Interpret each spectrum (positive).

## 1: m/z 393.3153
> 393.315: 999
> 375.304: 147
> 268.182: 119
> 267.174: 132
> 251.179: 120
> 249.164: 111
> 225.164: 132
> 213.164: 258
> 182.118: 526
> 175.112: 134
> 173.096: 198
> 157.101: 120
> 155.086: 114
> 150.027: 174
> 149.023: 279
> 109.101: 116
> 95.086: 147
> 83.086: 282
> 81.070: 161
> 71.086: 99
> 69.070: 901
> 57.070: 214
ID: Composition C28H41O+; not identified further. Likely class: Steroids and steroid derivatives. Confidence 0.96. RT = 507 s.
Annotated peaks: 57.070: C4H9+; 69.070: C5H9+; 71.086: C5H11+; 81.070: C6H9+; 83.086: C6H11+; 95.086: C7H11+; 109.101: C8H13+; 155.086: C12H11+; 157.101: C12H13+; 173.096: C12H13O+; 175.112: C12H15O+; 213.164: C16H21+; 225.164: C17H21+; 249.164: C19H21+; 251.179: C19H23+; 267.174: C19H23O+; 268.182: C19H24O+•; 375.304: C28H39+ loss of H2O; 393.315: C28H41O+ (precursor)

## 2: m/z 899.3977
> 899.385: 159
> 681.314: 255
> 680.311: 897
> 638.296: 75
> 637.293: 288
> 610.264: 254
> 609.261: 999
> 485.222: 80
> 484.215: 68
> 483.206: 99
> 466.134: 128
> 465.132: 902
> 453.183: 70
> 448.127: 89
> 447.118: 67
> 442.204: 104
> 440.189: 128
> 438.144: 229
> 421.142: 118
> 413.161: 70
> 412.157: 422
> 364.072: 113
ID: No annotation. RT = 504 s

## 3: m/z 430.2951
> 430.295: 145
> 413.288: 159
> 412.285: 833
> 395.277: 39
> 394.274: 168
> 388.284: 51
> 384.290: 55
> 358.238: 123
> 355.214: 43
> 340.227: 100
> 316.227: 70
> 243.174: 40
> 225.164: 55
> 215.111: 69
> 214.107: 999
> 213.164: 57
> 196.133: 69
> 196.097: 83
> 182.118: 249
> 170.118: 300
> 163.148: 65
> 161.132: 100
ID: Level 2: C26H39NO4 | [M+H]+ | CCC(C)c1c(O)c(C(=O)C2C3C(C)CC(C)CC3C=CC2C2(C)OC2C)c(O)n1C No standard was run, so an isomer is possible. RT = 499 s.
Annotated peaks: 161.132: C12H17+; 163.148: C12H19+; 170.118: C9H16NO2+ (piece *c1c(O)c(C(C)CC)n(C)c1O); 182.118: C10H16NO2+; 196.097: C10H14NO3+ (piece *C(=O)c1c(O)c(C(C)CC)n(C)c1O); 196.133: C11H18NO2+; 213.164: C16H21+; 214.107: C10H16NO4+; 225.164: C17H21+; 243.174: C17H23O+; 316.227: C20H30NO2+; 340.227: C22H30NO2+ loss of C4H10O2; 358.238: C22H32NO3+ (piece *C1C=CC2CC(C)CC(C)C2C1C(=O)c1c(O)c(C(C)CC)n(C)c1O); 384.290: C25H38NO2+ loss of CH2O2; 388.284: C24H38NO3+ loss of C2H2O; 394.274: C26H36NO2+ loss of 2 H2O; 412.285: C26H38NO3+ loss of H2O; 430.295: C26H40NO4+ (precursor)

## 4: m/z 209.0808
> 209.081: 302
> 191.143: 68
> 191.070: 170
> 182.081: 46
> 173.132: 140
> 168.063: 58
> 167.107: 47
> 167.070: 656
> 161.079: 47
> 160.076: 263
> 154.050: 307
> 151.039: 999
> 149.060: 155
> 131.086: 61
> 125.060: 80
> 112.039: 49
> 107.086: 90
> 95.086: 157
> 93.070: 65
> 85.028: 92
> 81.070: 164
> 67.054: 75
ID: Ion C11H13O4+, likely [M+H]+ of C11H12O4; structure open. Confidence 0.93. RT = 504 s.
Chance of each structure for C11H12O4 [M+H]+: Cc1cc(O)cc2c1C(=O)CC(C)(O)O2 (in silico): 0.08; 1-(2,4-dihydroxy-6-methylphenyl)butane-1,3-dione, CC(=O)CC(=O)c1c(C)cc(O)cc1O: 0.07; 2,5-dihydroxy-2,8-dimethyl-3H-chromen-4-one, Cc1ccc(O)c2c1OC(C)(O)CC2=O: 0.03; 2,5-dihydroxy-2,6-dimethyl-3H-chromen-4-one, Cc1ccc2c(c1O)C(=O)CC(C)(O)O2: 0.03; other: 0.79
Annotated peaks: 67.054: C5H7+; 81.070: C6H9+; 85.028: C4H5O2+; 93.070: C7H9+; 95.086: C7H11+; 107.086: C8H11+; 125.060: C7H9O2+ loss of C4H4O2; 131.086: C10H11+ loss of CH2O4; 149.060: C9H9O2+ loss of C2H4O2; 151.039: C8H7O3+ loss of C3H6O; 167.070: C9H11O3+ loss of C2H2O; 191.070: C11H11O3+ loss of H2O; 209.081: C11H13O4+ (precursor)

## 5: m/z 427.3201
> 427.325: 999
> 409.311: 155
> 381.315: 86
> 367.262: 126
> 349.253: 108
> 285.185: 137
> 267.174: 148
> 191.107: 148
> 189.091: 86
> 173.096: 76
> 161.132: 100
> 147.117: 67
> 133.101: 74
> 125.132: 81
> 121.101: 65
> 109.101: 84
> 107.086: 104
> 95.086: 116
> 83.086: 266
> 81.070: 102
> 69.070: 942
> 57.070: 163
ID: Not annotated. RT = 507 s

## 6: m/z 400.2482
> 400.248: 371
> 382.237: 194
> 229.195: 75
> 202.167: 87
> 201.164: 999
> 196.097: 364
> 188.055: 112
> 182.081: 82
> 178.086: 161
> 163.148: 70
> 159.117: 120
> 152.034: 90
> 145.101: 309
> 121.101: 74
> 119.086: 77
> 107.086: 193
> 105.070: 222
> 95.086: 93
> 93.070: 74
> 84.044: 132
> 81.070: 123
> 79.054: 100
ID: Putatively Altersetin (C24H33NO4, [M+H]+): CC=CC=CC1C=CC2CC(C)CCC2C1(C)C(O)=C1C(=O)C(C(C)O)N=C1O Ambiguous: CC=CC=CC1C=CC2CC(C)CCC2C1(C)C(=O)c1c(O)[nH]c(C(C)O)c1O fits too. Class: Organoheterocyclic compounds > Pyrrolines. RT = 498 s.
Annotated peaks: 79.054: C6H7+; 81.070: C6H9+; 84.044: C4H6NO+; 93.070: C7H9+; 95.086: C7H11+; 105.070: C8H9+; 107.086: C8H11+; 119.086: C9H11+; 121.101: C9H13+; 145.101: C11H13+; 152.034: C7H6NO3+; 159.117: C12H15+; 163.148: C12H19+; 178.086: C10H12NO2+; 182.081: C9H12NO3+; 196.097: C10H14NO3+; 201.164: C15H21+; 382.237: C24H32NO3+ loss of H2O; 400.248: C24H34NO4+ (precursor)

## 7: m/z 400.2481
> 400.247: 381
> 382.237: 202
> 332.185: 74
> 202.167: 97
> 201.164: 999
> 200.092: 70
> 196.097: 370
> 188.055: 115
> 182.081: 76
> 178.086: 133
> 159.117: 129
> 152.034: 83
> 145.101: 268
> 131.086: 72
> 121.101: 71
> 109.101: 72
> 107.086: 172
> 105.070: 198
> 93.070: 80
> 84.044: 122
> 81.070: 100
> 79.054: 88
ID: Tentative: Altersetin (C24H33NO4, [M+H]+), C1(=O)C(=C(O)C2(C)C(C=CC=CC)C=CC3CC(C)CCC32)C(O)=NC1C(C)O, or a close isomer. Could also be CC=CC=CC1C=CC2CC(C)CCC2C1(C)C(=O)c1c(O)[nH]c(C(C)O)c1O. Class: Organoheterocyclic compounds > Pyrrolines. RT = 508 s.
Annotated peaks: 79.054: C6H7+; 81.070: C6H9+; 84.044: C4H6NO+; 93.070: C7H9+; 105.070: C8H9+; 107.086: C8H11+; 109.101: C8H13+; 121.101: C9H13+; 131.086: C10H11+; 145.101: C11H13+; 152.034: C7H6NO3+; 159.117: C12H15+; 178.086: C10H12NO2+; 182.081: C9H12NO3+; 196.097: C10H14NO3+; 201.164: C15H21+; 332.185: C19H26NO4+ loss of C5H8; 382.237: C24H32NO3+ loss of H2O; 400.247: C24H34NO4+ (precursor)

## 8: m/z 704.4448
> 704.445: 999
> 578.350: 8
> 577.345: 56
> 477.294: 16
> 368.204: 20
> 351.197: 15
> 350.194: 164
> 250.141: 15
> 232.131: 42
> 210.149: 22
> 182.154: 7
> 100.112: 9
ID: [M+Na]+, C36H63N3O9, CCC(C)C1C(=O)OC(C(C)C)C(=O)N(C)C(C(C)CC)C(=O)OC(C(C)C)C(=O)N(C)C(C(C)CC)C(=O)OC(C(C)C)C(=O)N1C, Enniatin A [level 2] A positional isomer or stereoisomer could give the same spectrum. (Organic acids and derivatives > Peptidomimetics). RT = 499 s.
Annotated peaks: 100.112: C6H14N+; 182.154: C11H20NO+; 210.149: C12H20NO2+; 232.131: C12H19NNaO2+; 250.141: C12H21NNaO3+; 577.345: C29H50N2NaO8+; 704.445: C36H63N3NaO9+ (precursor)

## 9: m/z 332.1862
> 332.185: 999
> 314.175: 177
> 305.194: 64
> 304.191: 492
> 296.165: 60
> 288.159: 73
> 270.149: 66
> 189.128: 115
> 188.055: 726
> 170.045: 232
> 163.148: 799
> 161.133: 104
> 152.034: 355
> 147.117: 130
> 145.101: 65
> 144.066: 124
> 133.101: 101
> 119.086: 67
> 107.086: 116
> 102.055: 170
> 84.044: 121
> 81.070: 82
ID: Composition C19H26NO4+; not identified further. Confidence 1.00. RT = 497 s.
Annotated peaks: 81.070: C6H9+; 84.044: C4H6NO+; 102.055: C4H8NO2+; 107.086: C8H11+; 119.086: C9H11+; 133.101: C10H13+; 144.066: C6H10NO3+; 145.101: C11H13+; 147.117: C11H15+; 152.034: C7H6NO3+; 161.133: C12H17+; 163.148: C12H19+; 170.045: C7H8NO4+; 189.128: C13H17O+; 270.149: C17H20NO2+ loss of C2H6O2; 288.159: C17H22NO3+ loss of C2H4O; 296.165: C19H22NO2+ loss of 2 H2O; 304.191: C18H26NO3+ loss of CO; 314.175: C19H24NO3+ loss of H2O; 332.185: C19H26NO4+ (precursor)

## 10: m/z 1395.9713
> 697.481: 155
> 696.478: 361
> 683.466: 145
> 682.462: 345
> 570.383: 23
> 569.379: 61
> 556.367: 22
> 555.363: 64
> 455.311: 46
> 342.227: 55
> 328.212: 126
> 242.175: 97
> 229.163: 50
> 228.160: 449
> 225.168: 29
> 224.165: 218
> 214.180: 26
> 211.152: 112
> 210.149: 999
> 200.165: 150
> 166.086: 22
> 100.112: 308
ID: No confident match or formula. RT = 500 s

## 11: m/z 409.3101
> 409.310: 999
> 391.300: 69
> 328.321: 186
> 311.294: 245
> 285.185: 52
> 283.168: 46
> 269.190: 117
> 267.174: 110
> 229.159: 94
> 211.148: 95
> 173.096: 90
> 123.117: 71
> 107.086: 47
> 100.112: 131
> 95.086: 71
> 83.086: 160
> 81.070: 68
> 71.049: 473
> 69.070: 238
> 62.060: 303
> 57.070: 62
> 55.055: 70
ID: Composition C28H41O2+; not identified further. Confidence 0.94. RT = 497 s.
Annotated peaks: 55.055: C4H7+; 57.070: C4H9+; 69.070: C5H9+; 71.049: C4H7O+; 81.070: C6H9+; 83.086: C6H11+; 95.086: C7H11+; 107.086: C8H11+; 123.117: C9H15+; 173.096: C12H13O+; 211.148: C16H19+; 229.159: C16H21O+; 267.174: C19H23O+; 269.190: C19H25O+; 285.185: C19H25O2+; 391.300: C28H39O+ loss of H2O; 409.310: C28H41O2+ (precursor)

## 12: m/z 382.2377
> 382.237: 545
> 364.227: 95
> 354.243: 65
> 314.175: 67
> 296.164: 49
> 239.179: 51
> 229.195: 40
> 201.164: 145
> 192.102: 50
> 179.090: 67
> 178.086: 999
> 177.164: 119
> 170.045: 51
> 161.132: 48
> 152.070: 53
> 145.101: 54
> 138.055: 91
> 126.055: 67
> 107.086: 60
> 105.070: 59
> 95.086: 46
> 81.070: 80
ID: Composition C24H32NO3+; not identified further. Confidence 1.00. RT = 500 s.
Annotated peaks: 81.070: C6H9+; 95.086: C7H11+; 105.070: C8H9+; 107.086: C8H11+; 126.055: C6H8NO2+; 138.055: C7H8NO2+; 145.101: C11H13+; 152.070: C8H10NO2+; 161.132: C12H17+; 177.164: C13H21+; 178.086: C10H12NO2+; 192.102: C11H14NO2+; 201.164: C15H21+; 239.179: C18H23+; 296.164: C19H22NO2+ loss of C5H10O; 314.175: C19H24NO3+ loss of C5H8; 354.243: C23H32NO2+ loss of CO; 364.227: C24H30NO2+ loss of H2O; 382.237: C24H32NO3+ (precursor)

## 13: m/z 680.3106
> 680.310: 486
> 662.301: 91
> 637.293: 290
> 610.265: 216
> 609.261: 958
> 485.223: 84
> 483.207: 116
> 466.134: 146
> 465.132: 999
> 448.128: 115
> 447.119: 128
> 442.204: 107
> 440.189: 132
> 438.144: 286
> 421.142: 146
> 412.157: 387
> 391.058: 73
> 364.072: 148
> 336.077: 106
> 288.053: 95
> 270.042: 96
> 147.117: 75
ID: Unassigned. RT = 502 s

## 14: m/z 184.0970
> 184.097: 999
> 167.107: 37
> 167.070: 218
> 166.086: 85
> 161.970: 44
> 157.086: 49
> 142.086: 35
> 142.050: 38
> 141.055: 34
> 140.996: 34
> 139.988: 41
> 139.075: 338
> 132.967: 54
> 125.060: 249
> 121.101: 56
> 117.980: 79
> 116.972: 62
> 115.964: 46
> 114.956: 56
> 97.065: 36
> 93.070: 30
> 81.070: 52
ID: Composition C9H14NO3+; not identified further. Confidence 0.99. RT = 496 s.
Annotated peaks: 81.070: C6H9+; 93.070: C7H9+ loss of C2H5NO3; 97.065: C6H9O+ loss of C3H5NO2; 125.060: C7H9O2+ loss of C2H5NO; 139.075: C8H11O2+ loss of CH3NO; 141.055: C7H9O3+ loss of C2H5N; 142.050: C6H8NO3+ loss of C3H6; 142.086: C7H12NO2+ loss of C2H2O; 157.086: C8H13O3+ loss of HCN; 166.086: C9H12NO2+ loss of H2O; 167.070: C9H11O3+ loss of NH3; 184.097: C9H14NO3+ (precursor)

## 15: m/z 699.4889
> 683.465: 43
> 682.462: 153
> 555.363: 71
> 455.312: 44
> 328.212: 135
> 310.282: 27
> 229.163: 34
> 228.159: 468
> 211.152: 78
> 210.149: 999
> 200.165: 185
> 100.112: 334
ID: Enniatin A, C36H63N3O9, [M+NH4]+, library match (level 2). SMILES CCC(C)C1C(=O)OC(C(C)C)C(=O)N(C)C(C(C)CC)C(=O)OC(C(C)C)C(=O)N(C)C(C(C)CC)C(=O)OC(C(C)C)C(=O)N1C A positional isomer or stereoisomer could give the same spectrum. RT = 506 s.
Annotated peaks: 100.112: C6H14N+; 200.165: C11H22NO2+; 210.149: C12H20NO2+; 228.159: C12H22NO3+; 328.212: C17H30NO5+; 455.312: C24H43N2O6+; 555.363: C29H51N2O8+; 682.462: C36H64N3O9+ loss of NH3

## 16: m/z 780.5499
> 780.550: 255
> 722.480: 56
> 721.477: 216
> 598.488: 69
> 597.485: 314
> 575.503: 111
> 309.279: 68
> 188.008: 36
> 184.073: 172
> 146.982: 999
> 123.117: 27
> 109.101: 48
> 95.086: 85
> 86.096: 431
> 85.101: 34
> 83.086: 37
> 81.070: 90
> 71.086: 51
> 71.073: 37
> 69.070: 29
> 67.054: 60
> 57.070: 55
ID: Ion C42H80NNaO8P+, likely [M+Na]+ of C42H80NO8P; structure open. Likely class: Glycerophospholipids. Confidence 0.97. RT = 502 s.
Annotated peaks: 57.070: C4H9+; 67.054: C5H7+; 71.086: C5H11+; 81.070: C6H9+; 86.096: C5H12N+; 95.086: C7H11+; 109.101: C8H13+; 146.982: C2H5NaO4P+; 309.279: C20H37O2+; 721.477: C39H71NaO8P+ loss of C3H9N; 780.550: C42H80NNaO8P+ (precursor)

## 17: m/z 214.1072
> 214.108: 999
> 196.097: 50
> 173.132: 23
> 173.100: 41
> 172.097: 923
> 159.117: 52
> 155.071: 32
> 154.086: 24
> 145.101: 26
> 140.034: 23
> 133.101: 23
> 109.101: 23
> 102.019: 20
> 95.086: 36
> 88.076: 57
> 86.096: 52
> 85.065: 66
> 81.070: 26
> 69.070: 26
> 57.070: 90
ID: Composition C10H16NO4+; not identified further. Confidence 1.00. RT = 497 s.
Annotated peaks: 57.070: C4H9+; 85.065: C5H9O+; 86.096: C5H12N+; 88.076: C4H10NO+; 172.097: C8H14NO3+ loss of C2H2O; 196.097: C10H14NO3+ loss of H2O; 214.108: C10H16NO4+ (precursor)

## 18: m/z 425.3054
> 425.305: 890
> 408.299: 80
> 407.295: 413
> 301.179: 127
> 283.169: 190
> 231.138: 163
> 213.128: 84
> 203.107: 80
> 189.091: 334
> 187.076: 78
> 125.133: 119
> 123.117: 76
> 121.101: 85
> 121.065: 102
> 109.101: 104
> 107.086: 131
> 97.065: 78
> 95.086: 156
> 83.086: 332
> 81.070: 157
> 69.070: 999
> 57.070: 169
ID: Composition C28H41O3+; not identified further. Confidence 1.00. RT = 496 s.
Annotated peaks: 57.070: C4H9+; 69.070: C5H9+; 81.070: C6H9+; 83.086: C6H11+; 95.086: C7H11+; 97.065: C6H9O+; 107.086: C8H11+; 109.101: C8H13+; 121.065: C8H9O+; 121.101: C9H13+; 123.117: C9H15+; 125.133: C9H17+; 187.076: C12H11O2+; 189.091: C12H13O2+; 203.107: C13H15O2+; 213.128: C15H17O+; 231.138: C15H19O2+; 283.169: C19H23O2+; 301.179: C19H25O3+; 407.295: C28H39O2+ loss of H2O; 425.305: C28H41O3+ (precursor)

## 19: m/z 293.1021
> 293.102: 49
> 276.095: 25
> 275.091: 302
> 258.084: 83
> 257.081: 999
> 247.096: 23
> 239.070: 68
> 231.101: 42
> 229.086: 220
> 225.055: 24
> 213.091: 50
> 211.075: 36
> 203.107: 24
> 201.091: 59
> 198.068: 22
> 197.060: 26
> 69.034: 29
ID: Altenuene, C15H16O6, [M+H]+, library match (level 2). SMILES COc1cc(O)c2c(c1)C1=CC(O)C(O)CC1(C)OC2=O. Belongs to Benzopyrans. RT = 501 s.
Annotated peaks: 69.034: C4H5O+; 197.060: C13H9O2+ loss of C2H8O4; 201.091: C13H13O2+ loss of C2H4O4; 203.107: C13H15O2+ loss of C2H2O4; 211.075: C14H11O2+ loss of CH6O4; 213.091: C14H13O2+ loss of CH4O4; 225.055: C14H9O3+ loss of CH8O3; 229.086: C14H13O3+ loss of CH2O2 + H2O; 231.101: C14H15O3+ loss of CH2O3; 239.070: C15H11O3+ loss of 3 H2O; 257.081: C15H13O4+ loss of 2 H2O; 275.091: C15H15O5+ loss of H2O; 293.102: C15H17O6+ (precursor)

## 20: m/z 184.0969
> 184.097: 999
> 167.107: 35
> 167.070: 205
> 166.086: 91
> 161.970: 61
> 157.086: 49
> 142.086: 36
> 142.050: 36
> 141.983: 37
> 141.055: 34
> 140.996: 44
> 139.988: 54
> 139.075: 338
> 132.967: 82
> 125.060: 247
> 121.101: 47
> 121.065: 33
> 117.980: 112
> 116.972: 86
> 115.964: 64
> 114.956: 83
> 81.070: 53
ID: Composition C9H14NO3+; not identified further. Confidence 0.99. RT = 508 s.
Annotated peaks: 81.070: C6H9+; 121.065: C8H9O+ loss of CH5NO2; 125.060: C7H9O2+ loss of C2H5NO; 139.075: C8H11O2+ loss of CH3NO; 141.055: C7H9O3+ loss of C2H5N; 142.050: C6H8NO3+ loss of C3H6; 142.086: C7H12NO2+ loss of C2H2O; 157.086: C8H13O3+ loss of HCN; 166.086: C9H12NO2+ loss of H2O; 167.070: C9H11O3+ loss of NH3; 184.097: C9H14NO3+ (precursor)

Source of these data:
Sample origin: Alternaria
Mass spectrometer: Q Exactive
Study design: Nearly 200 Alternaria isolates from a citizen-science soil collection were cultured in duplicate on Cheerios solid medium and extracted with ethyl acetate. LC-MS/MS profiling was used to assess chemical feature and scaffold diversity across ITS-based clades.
This injection: material: fungal culture extract; time: 3 weeks; extract: ethyl acetate; method: C18 reverse phase, positive ESI, Q Exactive
Dataset: Chemical and Genetic Fungal Diversity
Keywords: LCMS, ALTERNARIA
MassIVE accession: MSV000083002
